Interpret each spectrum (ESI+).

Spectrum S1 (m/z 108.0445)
53.0391,305 C4H5+ (loss of C2HNO);
55.0184,66 C3H3O+ (loss of C3H3N);
68.0135,113 C3H2NO+ (loss of C3H4);
68.0499,37;
80.0497,662 C5H6N+ (loss of CO);
81.0337,249 C5H5O+ (loss of HCN);
82.0653,124;
86.9928,37;
100.0244,41;
108.0444,1000 C6H6NO+ precursor
The ion is C6H6NO+. Confidence 0.99. RT = 4.7 min

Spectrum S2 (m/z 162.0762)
60.0448,115 C2H6NO+;
73.0287,599 C3H5O2+ (loss of C3H7NO2);
74.0604,173 C3H8NO+ (loss of C3H4O3);
85.0285,147 C4H5O2+ (loss of C2H7NO2);
96.0443,115 C5H6NO+ (loss of CH6O3);
98.0601,124 C5H8NO+ (loss of CH2O2 + H2O);
116.0707,1000 C5H10NO2+ (loss of CH2O2);
134.0812,239 C5H12NO3+ (loss of CO);
144.0658,276 C6H10NO3+ (loss of H2O);
162.0762,240 C6H12NO4+ precursor
The ion is C6H12NO4+. Confidence 1.00. RT = 4.7 min

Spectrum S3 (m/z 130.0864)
74.0967,229 C4H12N+ (loss of C2O2);
84.0445,311 C4H6NO+ (loss of C2H6O);
84.0810,710 C5H10N+ (loss of CH2O2);
86.0601,130 C4H8NO+ (loss of C2H4O);
87.0041,179;
88.0757,393 C4H10NO+ (loss of C2H2O);
88.9527,458;
95.0491,160 C6H7O+ (loss of H2O + NH3);
112.0758,318 C6H10NO+ (loss of H2O);
130.0863,1000 C6H12NO2+ precursor
The ion is C6H12NO2+. Confidence 1.00. RT = 4.7 min

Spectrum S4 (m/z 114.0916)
55.0548,51 C4H7+ (loss of C2H5NO);
58.0656,128 C3H8N+ (loss of C3H4O);
70.0655,349 C4H8N+ (loss of C2H4O);
72.0811,624 C4H10N+ (loss of C2H2O);
74.0967,185;
84.0809,46 C5H10N+ (loss of CH2O);
86.0602,88 C4H8NO+ (loss of C2H4);
96.0809,389 C6H10N+ (loss of H2O);
98.0966,60;
114.0915,1000 C6H12NO+ precursor
The ion is C6H12NO+. Confidence 1.00. RT = 4.8 min

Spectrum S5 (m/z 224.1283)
58.0657,156 C3H8N+;
79.0545,101 C6H7+;
93.0700,286 C7H9+;
113.9638,81;
121.0649,235 C8H9O+;
155.9750,122;
165.0547,396 C9H9O3+ (loss of C3H9N);
177.9565,80;
200.9726,82;
224.1284,1000 C12H18NO3+ precursor
The ion is C12H18NO3+. Confidence 1.00. RT = 4.8 min

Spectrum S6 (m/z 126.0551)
80.0497,51 C5H6N+ (loss of CH2O2);
81.0337,36 C5H5O+ (loss of CH3NO);
84.9599,214;
102.9703,29;
107.0604,33;
108.0444,568 C6H6NO+ (loss of H2O);
109.0285,19;
109.0478,40;
126.0550,1000 C6H8NO2+ precursor
C6H8NO2+; most likely C6H7NO2 as [M+H]+. No structure assigned. Likely class: Phenols. Confidence 0.96. RT = 4.9 min.
Possible structures for C6H7NO2 [M+H]+ (probability): 4-aminobenzene-1,3-diol, Nc1ccc(O)cc1O: 0.11 | 4-Aminocatechol, Nc1ccc(O)c(O)c1: 0.11 | 3-aminobenzene-1,2-diol, Nc1cccc(O)c1O: 0.07 | 2-aminobenzene-1,3-diol, Nc1c(O)cccc1O: 0.05 | aminohydroquinone, Nc1cc(O)ccc1O: 0.04 | not listed: 0.62

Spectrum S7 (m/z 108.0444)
53.0391,253 C4H5+ (loss of C2HNO);
55.0184,53 C3H3O+ (loss of C3H3N);
68.0135,74 C3H2NO+ (loss of C3H4);
68.0499,43;
80.0497,730 C5H6N+ (loss of CO);
81.0337,276 C5H5O+ (loss of HCN);
81.0530,51;
82.0653,120;
87.0041,44;
108.0445,1000 C6H6NO+ precursor
The ion is C6H6NO+. Confidence 0.99. RT = 4.9 min

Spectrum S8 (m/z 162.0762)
70.0655,87 C4H8N+ (loss of C2H4O4);
73.0287,451 C3H5O2+ (loss of C3H7NO2);
74.0603,129 C3H8NO+ (loss of C3H4O3);
85.0286,140 C4H5O2+ (loss of C2H7NO2);
88.0759,88 C4H10NO+ (loss of C2H2O3);
96.0444,86 C5H6NO+ (loss of CH6O3);
116.0707,1000 C5H10NO2+ (loss of CH2O2);
134.0812,219 C5H12NO3+ (loss of CO);
144.0657,248 C6H10NO3+ (loss of H2O);
162.0760,193 C6H12NO4+ precursor
The ion is C6H12NO4+. Confidence 1.00. RT = 4.9 min

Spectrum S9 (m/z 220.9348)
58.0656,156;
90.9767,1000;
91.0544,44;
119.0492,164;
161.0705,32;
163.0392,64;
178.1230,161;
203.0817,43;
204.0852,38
No annotation. RT = 4.9 min

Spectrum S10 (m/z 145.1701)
58.0657,83 C3H8N+ (loss of C5H13N);
62.9295,41;
72.0811,100 C4H10N+ (loss of C4H11N);
100.0756,49;
100.1121,1000 C6H14N+ (loss of C2H7N);
101.1155,74;
103.9556,58;
121.9662,264;
123.9645,98;
145.1698,43 C8H21N2+ precursor
C8H21N2+; most likely C8H20N2 as [M+H]+. No structure assigned. Likely class: Organonitrogen compounds. Confidence 0.91. RT = 5.0 min.
Possible structures for C8H20N2 [M+H]+ (probability): N,N'-diethylbutane-1,4-diamine, CCNCCCCNCC: 0.32 | not listed: 0.68

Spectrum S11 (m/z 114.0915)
55.0548,89 C4H7+ (loss of C2H5NO);
58.0657,141 C3H8N+ (loss of C3H4O);
70.0655,408 C4H8N+ (loss of C2H4O);
71.0294,112;
72.0811,752 C4H10N+ (loss of C2H2O);
74.0967,218;
86.0602,147 C4H8NO+ (loss of C2H4);
96.0809,341 C6H10N+ (loss of H2O);
98.0965,54;
114.0915,1000 C6H12NO+ precursor
The ion is C6H12NO+. Confidence 1.00. RT = 5.0 min

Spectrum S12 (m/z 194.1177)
58.0657,180 C3H8N+;
89.0598,136;
98.0603,44 C5H8NO+ (loss of C6H8O);
107.0493,59 C7H7O+ (loss of C4H9NO);
131.9510,38;
135.0441,472 C8H7O2+ (loss of C3H9N);
135.1168,93 C10H15+ (loss of CHNO2);
149.0598,56 C9H9O2+ (loss of C2H7N);
149.9614,40;
194.1176,1000 C11H16NO2+ precursor
The ion is C11H16NO2+. Confidence 0.99. RT = 5.0 min.
Possible structures (probability): (3-carboxyphenyl)methyl-trimethylazanium, C[N+](C)(C)Cc1cccc(C(=O)O)c1 as [M]+: 0.22 | (4-carboxyphenyl)methyl-trimethylazanium, C[N+](C)(C)Cc1ccc(C(=O)O)cc1 as [M]+: 0.17 | 1,3-Benzodioxolylbutanamine, CCC(N)Cc1ccc2c(c1)OCO2 as [M+H]+: 0.11 | C[N+](C)(C)CC(=O)c1ccc(O)cc1 as [M]+ (in silico): 0.03 | not listed: 0.47

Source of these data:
Species: Homo sapiens
Acquired on: Q Exactive
Material: human milk
Repository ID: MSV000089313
